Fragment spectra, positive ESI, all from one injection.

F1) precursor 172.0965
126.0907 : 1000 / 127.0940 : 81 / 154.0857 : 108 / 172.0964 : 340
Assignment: The ion is C8H14NO3+. Class: Carboxylic acids and derivatives. Retention time: 1.7 min.
Peaks: 126.0907: C7H12NO+ (loss of CH2O2); 154.0857: C8H12NO2+ (loss of H2O); 172.0964: precursor

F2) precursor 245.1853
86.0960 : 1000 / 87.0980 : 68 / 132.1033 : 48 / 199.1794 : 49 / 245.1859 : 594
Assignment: C12H24N2O3, seen as [M+H]+. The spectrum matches Leucylleucine, C(N)(CC(C)C)C(=O)NC(CC(C)C)C(=O)O (MSI level 2). Ambiguous: H-Leu-Ile-OH (CCC(C)C(NC(=O)C(N)CC(C)C)C(=O)O) fits too. Retention time: 1.9 min.
Peaks: 86.0960: C5H12N+ (loss of C7H13NO3); 199.1794: C11H23N2O+ (loss of CH2O2); 245.1859: precursor

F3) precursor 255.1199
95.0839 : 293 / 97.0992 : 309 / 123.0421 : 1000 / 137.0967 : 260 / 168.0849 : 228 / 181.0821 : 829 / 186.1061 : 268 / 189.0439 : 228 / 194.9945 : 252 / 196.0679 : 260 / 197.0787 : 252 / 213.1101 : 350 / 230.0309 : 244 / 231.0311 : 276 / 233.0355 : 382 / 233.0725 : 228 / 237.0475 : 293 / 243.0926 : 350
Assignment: Not annotated. Retention time: 2.1 min.

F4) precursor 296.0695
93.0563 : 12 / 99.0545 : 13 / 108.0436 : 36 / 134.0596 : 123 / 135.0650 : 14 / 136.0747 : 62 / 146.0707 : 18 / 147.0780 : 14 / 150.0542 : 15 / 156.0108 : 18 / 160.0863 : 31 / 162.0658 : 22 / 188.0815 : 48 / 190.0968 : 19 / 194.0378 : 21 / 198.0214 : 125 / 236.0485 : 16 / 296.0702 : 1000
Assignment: Neutral formula C12H13N3O4S ([M+H]+); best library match Acetyl-sulfamethoxazole, SMILES CC(=O)Nc1ccc(S(=O)(=O)Nc2cc(C)on2)cc1. A positional isomer or stereoisomer could give the same spectrum. (Benzene and substituted derivatives). Retention time: 2.9 min.
Peaks: 99.0545: C4H7N2O+ from *Nc1cc(C)on1; 108.0436: C6H6NO+ (loss of C6H8N2O3S); 134.0596: C8H8NO+ from *c1ccc(NC(C)=O)cc1; 136.0747: C8H10NO+ from *c1ccc(NC(C)=O)cc1; 146.0707: C8H8N3+ (loss of C4H6O4S); 147.0780: C8H9N3+•; 150.0542: C8H8NO2+ (loss of C4H6N2O2S); 156.0108: C6H6NO2S+ (loss of C6H8N2O2); 160.0863: C9H10N3+ (loss of C3H4O4S); 162.0658: C8H8N3O+ (loss of C4H6O3S); 188.0815: C10H10N3O+ (loss of C2H4O3S); 190.0968: C10H12N3O+ (loss of C2H2O3S); 194.0378: C8H8N3OS+ (loss of C4H6O3); 198.0214: C8H8NO3S+ from *S(=O)(=O)c1ccc(NC(C)=O)cc1; 236.0485: C10H10N3O2S+ (loss of C2H4O2); 296.0702: precursor

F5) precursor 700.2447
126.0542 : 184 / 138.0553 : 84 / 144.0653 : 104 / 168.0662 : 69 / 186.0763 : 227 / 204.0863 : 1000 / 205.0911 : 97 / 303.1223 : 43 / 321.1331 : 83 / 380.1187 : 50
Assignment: The ion is C31H42NO17+. Class: Organooxygen compounds. Retention time: 3.3 min.
Peaks: 126.0542: C6H8NO2+; 138.0553: C7H8NO2+; 144.0653: C6H10NO3+; 186.0763: C8H12NO4+; 204.0863: C8H14NO5+; 303.1223: C17H19O5+; 321.1331: C17H21O6+

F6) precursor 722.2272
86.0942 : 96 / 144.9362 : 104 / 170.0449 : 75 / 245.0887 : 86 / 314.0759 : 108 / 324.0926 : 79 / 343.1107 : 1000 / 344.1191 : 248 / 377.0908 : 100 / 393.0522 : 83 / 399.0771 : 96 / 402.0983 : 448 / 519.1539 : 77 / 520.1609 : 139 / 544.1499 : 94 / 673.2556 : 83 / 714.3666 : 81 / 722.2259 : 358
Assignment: The ion is C31H41NNaO17+. Class: Organooxygen compounds. Another ion of the same compound would help confirm this. Retention time: 3.3 min.
Peaks: 170.0449: C7H8NO4+; 343.1107: C26H15O+; 344.1191: C26H16O+•; 402.0983: C14H21NNaO11+; 519.1539: C18H31O17+; 520.1609: C19H31NNaO14+; 544.1499: C19H30NO17+ (loss of C12H11Na); 722.2259: precursor

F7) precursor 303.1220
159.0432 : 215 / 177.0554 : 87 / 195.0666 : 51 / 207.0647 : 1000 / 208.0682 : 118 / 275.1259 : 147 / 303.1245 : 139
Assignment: [M+H-H2O]+ of C17H20O6: mycophenolic acid, COc1c(C)c2c(c(O)c1CC=C(C)CCC(=O)O)C(=O)OC2, or an isomer much like it. Class: Isocoumarans. Retention time: 3.3 min.
Peaks: 159.0432: C10H7O2+ (loss of C7H12O3); 207.0647: C11H11O4+ (loss of C6H8O); 275.1259: C16H19O4+ (loss of CO); 303.1245: precursor
Possible structures for C17H20O6 [M+H-H2O]+ (probability): mycophenolic acid, COc1c(C)c2c(c(O)c1CC=C(C)CCC(=O)O)C(=O)OC2 0.43; COc1c(C)c2c(c(O)c1CC=C(C)CCC(=O)O)CC(=O)O2 0.03; not listed 0.54

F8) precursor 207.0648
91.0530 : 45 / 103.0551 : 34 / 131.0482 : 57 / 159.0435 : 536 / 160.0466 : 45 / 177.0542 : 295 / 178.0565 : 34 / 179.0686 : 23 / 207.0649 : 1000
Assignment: The ion is C11H11O4+. May be an in-source fragment. Retention time: 3.3 min.
Peaks: 91.0530: C7H7+ (loss of C4H4O4); 131.0482: C9H7O+ (loss of C2H4O3); 159.0435: C10H7O2+ (loss of CH4O2); 177.0542: C10H9O3+ (loss of CH2O); 179.0686: C10H11O3+ (loss of CO); 207.0649: precursor

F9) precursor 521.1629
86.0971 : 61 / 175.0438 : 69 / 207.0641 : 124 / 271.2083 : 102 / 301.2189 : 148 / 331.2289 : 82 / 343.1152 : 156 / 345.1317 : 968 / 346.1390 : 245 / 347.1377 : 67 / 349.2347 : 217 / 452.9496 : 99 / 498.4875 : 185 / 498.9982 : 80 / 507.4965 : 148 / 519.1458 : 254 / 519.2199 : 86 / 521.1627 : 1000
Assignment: The ion is C23H30NaO12+. Retention time: 3.6 min.
Peaks: 207.0641: C11H11O4+; 343.1152: C19H19O6+ (loss of C4H11NaO6); 345.1317: C19H21O6+ (loss of C4H9NaO6); 346.1390: C19H22O6+•; 521.1627: precursor

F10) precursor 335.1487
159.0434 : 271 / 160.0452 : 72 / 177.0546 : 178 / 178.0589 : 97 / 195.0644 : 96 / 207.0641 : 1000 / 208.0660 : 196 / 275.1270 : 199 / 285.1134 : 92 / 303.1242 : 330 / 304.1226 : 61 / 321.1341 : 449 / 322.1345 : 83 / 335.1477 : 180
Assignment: Level 2: C18H22O6 | [M+H]+ | Oc1c(CC=C(C)CCC(=O)OC)c(OC)c(C)c2c1C(=O)OC2. Retention time: 4.0 min.
Peaks: 159.0434: C10H7O2+ (loss of C8H16O4); 177.0546: C10H9O3+ (loss of C8H14O3); 195.0644: C10H11O4+ from *c1c(O)c2c(c(C)c1OC)COC2=O; 207.0641: C11H11O4+ from *Cc1c(O)c2c(c(C)c1OC)COC2=O; 275.1270: C16H19O4+ from *CCC(C)=CCc1c(O)c2c(c(C)c1OC)COC2=O; 335.1477: precursor

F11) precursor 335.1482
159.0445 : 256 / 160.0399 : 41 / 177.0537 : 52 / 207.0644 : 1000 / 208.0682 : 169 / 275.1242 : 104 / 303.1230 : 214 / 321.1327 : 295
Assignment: [M+H]+ of C18H22O6; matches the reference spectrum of COC(=O)CCC(C)=CCc1c(O)c2c(c(C)c1OC)COC2=O. No standard was run, so an isomer is possible. Retention time: 6.0 min.
Peaks: 177.0537: C10H9O3+ (loss of C8H14O3); 207.0644: C11H11O4+ from *Cc1c(O)c2c(c(C)c1OC)COC2=O; 321.1327: C17H21O6+ (loss of CH2)

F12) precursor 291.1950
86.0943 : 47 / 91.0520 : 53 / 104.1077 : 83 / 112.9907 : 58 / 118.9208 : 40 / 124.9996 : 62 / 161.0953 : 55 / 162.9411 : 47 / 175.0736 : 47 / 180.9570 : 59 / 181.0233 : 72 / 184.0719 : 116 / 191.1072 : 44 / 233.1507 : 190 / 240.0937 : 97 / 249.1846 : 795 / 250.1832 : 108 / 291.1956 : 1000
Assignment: The ion is C18H27O3+. Retention time: 6.9 min.
Peaks: 161.0953: C11H13O+ (loss of C7H14O2); 175.0736: C11H11O2+ (loss of C7H16O); 249.1846: C16H25O2+ (loss of C2H2O); 291.1956: precursor
Possible structures for C18H26O3 [M+H]+ (probability): Octinoxate, CCCCC(CC)COC(=O)C=Cc1ccc(OC)cc1 0.10; COc1cc(C)c(OC(C)=O)c2c1C(C)CCC2C(C)C 0.06; not listed 0.84

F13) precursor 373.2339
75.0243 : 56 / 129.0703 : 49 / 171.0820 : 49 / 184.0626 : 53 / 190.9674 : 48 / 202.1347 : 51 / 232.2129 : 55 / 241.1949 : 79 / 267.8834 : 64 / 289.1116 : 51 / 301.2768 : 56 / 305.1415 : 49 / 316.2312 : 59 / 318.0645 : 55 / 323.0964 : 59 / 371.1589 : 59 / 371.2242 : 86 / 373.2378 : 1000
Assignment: Not annotated. Retention time: 7.2 min.

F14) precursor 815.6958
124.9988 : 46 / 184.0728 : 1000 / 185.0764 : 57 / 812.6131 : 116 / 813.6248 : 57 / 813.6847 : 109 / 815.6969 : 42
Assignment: [M+H]+ of SM 42:1;O2, C47H95N2O6P (rule-based lipid annotation). Only the total of carbons and double bonds is known. Retention time: 12.7 min.
Peaks: 124.9988: C2H6O4P+; 184.0728: C5H15NO4P+; 815.6969: precursor

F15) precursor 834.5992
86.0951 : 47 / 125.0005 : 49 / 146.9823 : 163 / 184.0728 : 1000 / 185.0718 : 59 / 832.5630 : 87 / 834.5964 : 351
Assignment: Lipid PC 40:6 (C48H84NO8P, [M+H]+); chains and positions are not fixed. Retention time: 13.4 min.
Peaks: 86.0951: C5H12N+; 184.0728: C5H15NO4P+; 834.5964: precursor

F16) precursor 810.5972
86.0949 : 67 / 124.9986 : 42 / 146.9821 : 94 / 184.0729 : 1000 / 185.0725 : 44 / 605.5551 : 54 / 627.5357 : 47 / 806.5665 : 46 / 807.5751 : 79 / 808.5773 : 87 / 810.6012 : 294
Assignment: The ion is C44H86NNaO8P+. Class: Glycerophospholipids. Another ion of the same compound would help confirm this. Retention time: 14.5 min.

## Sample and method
Sample origin: Homo sapiens
Mass spectrometer: maXis 4G
Study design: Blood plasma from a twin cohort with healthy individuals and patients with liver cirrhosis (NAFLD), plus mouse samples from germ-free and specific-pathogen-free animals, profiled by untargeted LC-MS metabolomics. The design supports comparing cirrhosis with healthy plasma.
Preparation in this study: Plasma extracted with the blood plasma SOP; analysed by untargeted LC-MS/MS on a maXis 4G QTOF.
Material: blood plasma
Clinical group: liver cirrhosis
Data set: Nobel twin study blood plasma
Tags: blood, serum, twins, NAFLD, Cirrhosis
MassIVE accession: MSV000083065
